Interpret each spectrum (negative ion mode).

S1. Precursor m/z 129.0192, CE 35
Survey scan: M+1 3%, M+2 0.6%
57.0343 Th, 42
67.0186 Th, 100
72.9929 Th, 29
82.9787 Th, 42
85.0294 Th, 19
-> Likely formula C5H6O4 ([M-H]-, ion C5H5O4-). (p = 0.97). It comes off at 1.0 min.
Chance of each structure for C5H6O4 [M-H]-: 2,3-dihydroxypent-4-ynoic acid, C#CC(O)C(O)C(=O)O (0.09); O=C(O)C(O)=CC=CO (in silico) (0.07); other (0.84)
Peak formulas, by exact mass: m/z 85.0294 C4H5O2- (loss of CO2); m/z 72.9929 C2HO3- (loss of C3H4O); m/z 67.0186 C4H3O- (loss of CH2O3); m/z 57.0343 C3H5O- (loss of C2O3)

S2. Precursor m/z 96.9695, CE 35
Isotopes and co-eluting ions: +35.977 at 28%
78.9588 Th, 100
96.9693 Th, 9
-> Ion formula H2O4P-; adduct and structure open. Possibly formed in the source. (p = 0.96). It comes off at 1.0 min.
Peak formulas, by exact mass: m/z 96.9693 H2O4P- (precursor); m/z 78.9588 O3P- (loss of H2O)

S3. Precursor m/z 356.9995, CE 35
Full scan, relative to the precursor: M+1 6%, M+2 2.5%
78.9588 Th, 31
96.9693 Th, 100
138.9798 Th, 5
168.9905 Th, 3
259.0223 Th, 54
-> Ion formula C6H15O13P2-; adduct and structure open. (p = 0.99). It comes off at 1.0 min.
Peak formulas, by exact mass: m/z 259.0223 C6H12O9P- (loss of H3PO4); m/z 138.9798 C2H4O5P-; m/z 96.9693 H2O4P-; m/z 78.9588 O3P-

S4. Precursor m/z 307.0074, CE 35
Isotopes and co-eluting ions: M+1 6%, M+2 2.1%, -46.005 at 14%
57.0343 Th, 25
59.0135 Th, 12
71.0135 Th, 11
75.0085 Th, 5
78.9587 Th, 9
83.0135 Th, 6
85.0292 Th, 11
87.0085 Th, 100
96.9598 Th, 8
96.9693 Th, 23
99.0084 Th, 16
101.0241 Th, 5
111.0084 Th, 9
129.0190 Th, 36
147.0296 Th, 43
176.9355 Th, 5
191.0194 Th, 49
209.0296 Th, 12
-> Ion formula C6H12O12P-; adduct and structure open. This ion alone may not settle the call. (p = 0.97). It comes off at 1.0 min.
Peak formulas, by exact mass: m/z 209.0296 C6H9O8- (loss of H3PO4); m/z 147.0296 C5H7O5- (loss of CH5O7P); m/z 129.0190 C5H5O4- (loss of CH7O8P); m/z 111.0084 C5H3O3- (loss of CH9O9P); m/z 101.0241 C4H5O3-; m/z 99.0084 C4H3O3-; m/z 96.9693 H2O4P-; m/z 87.0085 C3H3O3-; m/z 85.0292 C4H5O2-; m/z 83.0135 C4H3O2-; m/z 78.9587 O3P-; m/z 75.0085 C2H3O3-; m/z 71.0135 C3H3O2-; m/z 59.0135 C2H3O2-; m/z 57.0343 C3H5O-

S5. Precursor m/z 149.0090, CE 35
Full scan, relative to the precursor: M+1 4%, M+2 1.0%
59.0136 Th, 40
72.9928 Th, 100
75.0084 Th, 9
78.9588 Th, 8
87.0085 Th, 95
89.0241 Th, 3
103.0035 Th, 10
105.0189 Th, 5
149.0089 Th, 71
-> Tartaric acid, C4H6O6, [M-H]-, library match (level 2). SMILES OC(C(=O)O)C(O)C(=O)O Isomers are not excluded. It comes off at 1.0 min.
Peak formulas, by exact mass: m/z 149.0089 C4H5O6- (precursor); m/z 105.0189 C3H5O4- (loss of CO2); m/z 103.0035 C3H3O4- (loss of CH2O2); m/z 87.0085 C3H3O3- (loss of CH2O3); m/z 75.0084 C2H3O3- (loss of C2H2O3); m/z 72.9928 C2HO3- (loss of C2H4O3); m/z 59.0136 C2H3O2- acetate or sugar cross-ring ion

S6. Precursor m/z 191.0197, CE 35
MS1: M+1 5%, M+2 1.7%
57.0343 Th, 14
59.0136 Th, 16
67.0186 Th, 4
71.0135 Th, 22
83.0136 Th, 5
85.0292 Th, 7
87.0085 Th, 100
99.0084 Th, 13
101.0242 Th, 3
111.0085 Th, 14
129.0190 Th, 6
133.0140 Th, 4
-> Ion formula C6H7O7-; adduct and structure open. (p = 1.00). It comes off at 1.0 min.
Peak formulas, by exact mass: m/z 129.0190 C5H5O4- (loss of CH2O3); m/z 111.0085 C5H3O3- (loss of CH4O4); m/z 99.0084 C4H3O3- (loss of C2H4O4); m/z 87.0085 C3H3O3- (loss of C3H4O4); m/z 85.0292 C4H5O2- (loss of C2H2O5); m/z 83.0136 C4H3O2- (loss of C2H4O5); m/z 71.0135 C3H3O2- (loss of C3H4O5); m/z 59.0136 C2H3O2- (loss of C4H4O5); m/z 57.0343 C3H5O- (loss of C3H2O6)

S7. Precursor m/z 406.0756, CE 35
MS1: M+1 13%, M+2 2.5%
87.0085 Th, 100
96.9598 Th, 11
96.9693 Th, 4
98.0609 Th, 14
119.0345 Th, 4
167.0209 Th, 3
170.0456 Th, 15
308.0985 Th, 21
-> The ion is best explained as C11H21NO13P-. It comes off at 1.0 min.
Peak formulas, by exact mass: m/z 308.0985 C11H18NO9- (loss of H3PO4); m/z 170.0456 C7H8NO4-; m/z 98.0609 C5H8NO-; m/z 96.9693 H2O4P-; m/z 87.0085 C3H3O3-

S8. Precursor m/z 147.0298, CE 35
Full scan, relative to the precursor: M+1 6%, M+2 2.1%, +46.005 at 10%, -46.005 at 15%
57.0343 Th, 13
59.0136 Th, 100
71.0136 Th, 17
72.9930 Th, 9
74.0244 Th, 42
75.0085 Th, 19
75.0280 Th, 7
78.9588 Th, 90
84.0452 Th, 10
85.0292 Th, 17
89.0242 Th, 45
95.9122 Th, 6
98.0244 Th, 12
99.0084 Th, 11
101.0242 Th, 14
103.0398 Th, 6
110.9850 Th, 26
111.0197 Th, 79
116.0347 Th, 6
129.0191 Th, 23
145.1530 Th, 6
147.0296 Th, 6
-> Ion formula C5H7O5-; adduct and structure open. (p = 0.98). It comes off at 1.0 min.
Peak formulas, by exact mass: m/z 147.0296 C5H7O5- (precursor); m/z 129.0191 C5H5O4- (loss of H2O); m/z 103.0398 C4H7O3- (loss of CO2); m/z 101.0242 C4H5O3- (loss of CH2O2); m/z 99.0084 C4H3O3- (loss of CH4O2); m/z 89.0242 C3H5O3- (loss of C2H2O2); m/z 85.0292 C4H5O2- (loss of CH2O3); m/z 75.0085 C2H3O3- (loss of C3H4O2); m/z 72.9930 C2HO3- (loss of C3H6O2); m/z 71.0136 C3H3O2- (loss of C2H4O3); m/z 59.0136 C2H3O2- (loss of C3H4O3); m/z 57.0343 C3H5O- (loss of C2H2O4)

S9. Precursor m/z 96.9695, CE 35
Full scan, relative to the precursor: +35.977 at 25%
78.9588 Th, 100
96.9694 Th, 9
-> Ion formula H2O4P-; adduct and structure open. Possibly formed in the source. (p = 0.97). It comes off at 1.1 min.
Peak formulas, by exact mass: m/z 96.9694 H2O4P- (precursor); m/z 78.9588 O3P- (loss of H2O)

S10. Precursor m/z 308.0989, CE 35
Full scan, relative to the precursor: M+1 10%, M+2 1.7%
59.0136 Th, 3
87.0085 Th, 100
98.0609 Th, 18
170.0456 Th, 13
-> N-acetylneuraminate, C11H19NO9, [M-H]-, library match (level 2). SMILES CC(=O)NC1C(O)CC(O)(C(=O)O)OC1C(O)C(O)CO The isomer Aceneuramic acid (CC(=O)NC(C(O)CC(=O)C(=O)O)C(O)C(O)C(O)CO) fits about as well. Class: Organooxygen compounds. Co-elutes with S7, which gives this ion as a fragment: possibly formed in the source. It comes off at 1.1 min.
Peak formulas, by exact mass: m/z 170.0456 C7H8NO4- (loss of C4H10O5); m/z 98.0609 C5H8NO-; m/z 87.0085 C3H3O3-; m/z 59.0136 C2H3O2-

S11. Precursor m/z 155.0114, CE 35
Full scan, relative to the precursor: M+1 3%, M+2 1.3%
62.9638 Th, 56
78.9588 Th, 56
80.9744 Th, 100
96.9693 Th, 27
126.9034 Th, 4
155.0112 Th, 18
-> Ion formula C3H8O5P-; adduct and structure open. Class: Organic phosphonic acids and derivatives. (p = 1.00). It comes off at 1.1 min.
Peak formulas, by exact mass: m/z 155.0112 C3H8O5P- (precursor); m/z 96.9693 H2O4P- (loss of C3H6O); m/z 80.9744 H2O3P- (loss of C3H6O2); m/z 78.9588 O3P- (loss of C3H8O2)

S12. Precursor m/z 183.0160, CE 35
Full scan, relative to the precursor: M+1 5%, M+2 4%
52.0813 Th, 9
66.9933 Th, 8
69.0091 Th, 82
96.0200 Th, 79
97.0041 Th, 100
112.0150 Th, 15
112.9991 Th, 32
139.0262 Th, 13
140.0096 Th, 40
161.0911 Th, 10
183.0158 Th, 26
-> Ion formula C5H3N4O4-; adduct and structure open. (p = 1.00). It comes off at 1.1 min.
Peak formulas, by exact mass: m/z 183.0158 C5H3N4O4- (precursor); m/z 140.0096 C4H2N3O3- (loss of HNCO); m/z 139.0262 C4H3N4O2- (loss of CO2); m/z 112.9991 C3HN2O3- (loss of C2H2N2O); m/z 112.0150 C3H2N3O2- (loss of C2HNO2); m/z 97.0041 C3HN2O2- (loss of C2H2N2O2); m/z 96.0200 C3H2N3O- (loss of C2HNO3); m/z 69.0091 C2HN2O- (loss of C3H2N2O3)

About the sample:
Sample origin: Homo sapiens
Mass spectrometer: Thermo Fusion Tribrid Orbitrap
Preparation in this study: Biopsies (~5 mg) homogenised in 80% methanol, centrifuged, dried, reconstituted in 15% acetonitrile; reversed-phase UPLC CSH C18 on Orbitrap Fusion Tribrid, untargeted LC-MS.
Material: colon biopsy
Clinical group: ulcerative colitis
Treatment: before FMT-AID
Sample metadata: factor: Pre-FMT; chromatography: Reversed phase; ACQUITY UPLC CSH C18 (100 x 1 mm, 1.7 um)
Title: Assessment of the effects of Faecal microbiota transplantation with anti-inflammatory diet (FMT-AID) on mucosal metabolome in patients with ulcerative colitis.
